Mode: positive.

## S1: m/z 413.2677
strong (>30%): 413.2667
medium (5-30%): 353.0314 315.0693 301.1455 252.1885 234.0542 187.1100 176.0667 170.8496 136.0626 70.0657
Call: Unknown. tR 0.4 min.

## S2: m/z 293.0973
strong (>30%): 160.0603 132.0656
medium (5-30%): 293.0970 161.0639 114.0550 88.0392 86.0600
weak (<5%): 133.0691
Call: C10H16N2O8, seen as [M+H]+. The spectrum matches EDTA, C(C(=O)O)N(CCN(CC(=O)O)CC(=O)O)CC(=O)O (MSI level 2). Stereochemistry is not determined. tR 0.6 min.
Fragment ions: 293.0970 C10H17N2O8+ (precursor); 160.0603 C6H10NO4+ (*CCN(CC(=O)O)CC(=O)O); 132.0656 C5H10NO3+; 114.0550 C5H8NO2+; 88.0392 C3H6NO2+; 86.0600 C4H8NO+

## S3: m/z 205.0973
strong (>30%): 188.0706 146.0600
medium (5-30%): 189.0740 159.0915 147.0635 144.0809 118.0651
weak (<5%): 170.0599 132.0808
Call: C11H12N2O2, seen as [M+H]+. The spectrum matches Tryptophan, NC(Cc1c[nH]c2ccccc12)C(=O)O (MSI level 2). The isomer O=C(O)CNCc1c[nH]c2ccccc12 fits about as well. Class: Organoheterocyclic compounds > Indoles and derivatives. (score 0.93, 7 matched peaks). tR 0.7 min.
Fragment ions: 188.0706 C11H10NO2+; 170.0599 C11H8NO+; 159.0915 C10H11N2+; 146.0600 C9H8NO+; 144.0809 C10H10N+; 132.0808 C9H10N+; 118.0651 C8H8N+

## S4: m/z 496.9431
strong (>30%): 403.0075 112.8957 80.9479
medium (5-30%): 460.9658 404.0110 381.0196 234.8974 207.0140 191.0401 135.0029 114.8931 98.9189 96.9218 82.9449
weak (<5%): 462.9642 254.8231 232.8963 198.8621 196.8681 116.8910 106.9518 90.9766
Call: Unknown. tR 0.3 min.

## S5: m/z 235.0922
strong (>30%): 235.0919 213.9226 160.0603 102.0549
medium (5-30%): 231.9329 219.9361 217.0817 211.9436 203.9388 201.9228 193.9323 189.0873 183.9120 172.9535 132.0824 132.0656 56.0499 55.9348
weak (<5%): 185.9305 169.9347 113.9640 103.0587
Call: Likely formula C8H14N2O6 ([M+H]+, ion C8H15N2O6+). Class: Carboxylic acids and derivatives. tR 0.9 min.
Fragment ions: 235.0919 C8H15N2O6+ (precursor); 217.0817 C8H13N2O5+; 189.0873 C7H13N2O4+; 160.0603 C6H10NO4+; 132.0656 C5H10NO3+; 102.0549 C4H8NO2+; 56.0499 C3H6N+
Structure candidates for C8H14N2O6 [M+H]+, most likely first: Ethylenediaminetriacetic acid, O=C(O)CNCCN(CC(=O)O)CC(=O)O 56%; none of these 44%

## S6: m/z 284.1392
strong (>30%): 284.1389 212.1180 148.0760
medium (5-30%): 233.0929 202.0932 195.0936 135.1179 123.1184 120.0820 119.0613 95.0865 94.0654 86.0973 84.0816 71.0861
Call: The ion is C16H18N3O2+. tR 1.6 min.
Fragment ions: 284.1389 C16H18N3O2+ (precursor); 212.1180 C13H14N3+; 148.0760 C9H10NO+; 95.0865 C7H11+; 94.0654 C6H8N+; 86.0973 C5H12N+; 84.0816 C5H10N+; 71.0861 C5H11+

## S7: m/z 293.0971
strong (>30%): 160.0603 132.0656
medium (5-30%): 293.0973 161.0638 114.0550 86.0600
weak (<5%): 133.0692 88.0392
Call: C10H16N2O8, seen as [M+H]+. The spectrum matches EDTA, O=C(O)CN(CCN(CC(=O)O)CC(=O)O)CC(=O)O (MSI level 2). Class: Organic acids and derivatives / Carboxylic acids and derivatives. tR 1.8 min.
Fragment ions: 293.0973 C10H17N2O8+ (precursor); 160.0603 C6H10NO4+ (*CCN(CC(=O)O)CC(=O)O); 132.0656 C5H10NO3+; 114.0550 C5H8NO2+; 88.0392 C3H6NO2+; 86.0600 C4H8NO+

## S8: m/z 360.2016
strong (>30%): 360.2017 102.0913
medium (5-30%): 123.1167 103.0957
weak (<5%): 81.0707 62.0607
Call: Likely formula C17H29NO7 ([M+H]+, ion C17H30NO7+). tR 0.8 min.
Fragment ions: 360.2017 C17H30NO7+ (precursor); 123.1167 C9H15+; 102.0913 C5H12NO+
Structure candidates for C17H29NO7 [M+H]+, most likely first: CC1(C)CC(OC(=O)CC(CC(=O)O)C(=O)O)CC(C)(C)N1CCO (in silico) 13%; none of these 87%

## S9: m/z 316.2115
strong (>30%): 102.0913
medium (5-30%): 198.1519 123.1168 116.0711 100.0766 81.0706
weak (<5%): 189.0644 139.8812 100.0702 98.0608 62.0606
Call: Likely formula C16H29NO5 ([M+H]+, ion C16H30NO5+). tR 1.7 min.
Fragment ions: 123.1168 C9H15+; 116.0711 C5H10NO2+; 102.0913 C5H12NO+; 100.0766 C5H10NO+; 81.0706 C6H9+; 62.0606 C2H8NO+
Structure candidates for C16H29NO5 [M+H]+, most likely first: COC(=O)CCC(=O)OCCN1C(C)(C)CC(O)CC1(C)C 10%; CC1(C)CC(OC(=O)CCCC(=O)O)CC(C)(C)N1CCO (in silico) 4%; COC(=O)CCC(=O)OC1CC(C)(C)N(CCO)C(C)(C)C1 (in silico) 4%; none of these 82%

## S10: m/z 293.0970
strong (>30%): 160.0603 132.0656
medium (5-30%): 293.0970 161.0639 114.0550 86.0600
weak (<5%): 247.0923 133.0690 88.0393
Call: C10H16N2O8, seen as [M+H]+. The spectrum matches EDTA, O=C(O)CN(CCN(CC(=O)O)CC(=O)O)CC(=O)O (MSI level 2). tR 2.0 min.
Fragment ions: 293.0970 C10H17N2O8+ (precursor); 247.0923 C9H15N2O6+; 160.0603 C6H10NO4+ (*CCN(CC(=O)O)CC(=O)O); 132.0656 C5H10NO3+; 114.0550 C5H8NO2+; 88.0393 C3H6NO2+; 86.0600 C4H8NO+

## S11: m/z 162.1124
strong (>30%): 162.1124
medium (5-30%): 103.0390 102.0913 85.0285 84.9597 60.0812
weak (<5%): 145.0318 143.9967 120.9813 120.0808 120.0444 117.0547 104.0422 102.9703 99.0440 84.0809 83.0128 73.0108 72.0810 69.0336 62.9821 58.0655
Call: The ion is C7H16NO3+. Class: Organonitrogen compounds. tR 0.4 min.
Fragment ions: 162.1124 C7H16NO3+ (precursor); 117.0547 C5H9O3+; 103.0390 C4H7O3+; 102.0913 C5H12NO+; 99.0440 C5H7O2+; 85.0285 C4H5O2+; 72.0810 C4H10N+; 69.0336 C4H5O+; 60.0812 C3H10N+; 58.0655 C3H8N+

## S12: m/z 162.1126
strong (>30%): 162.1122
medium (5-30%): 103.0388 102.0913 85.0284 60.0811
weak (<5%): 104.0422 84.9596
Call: The ion is C7H16NO3+. tR 0.2 min.
Fragment ions: 162.1122 C7H16NO3+ (precursor); 103.0388 C4H7O3+; 102.0913 C5H12NO+; 85.0284 C4H5O2+; 60.0811 C3H10N+

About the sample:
Source: Homo sapiens
Mass spectrometer: Q Exactive
Preparation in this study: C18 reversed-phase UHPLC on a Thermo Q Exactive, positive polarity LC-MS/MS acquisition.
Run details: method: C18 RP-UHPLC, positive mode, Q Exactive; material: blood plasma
Project: ONR HumanStudy
Keywords: Sleep
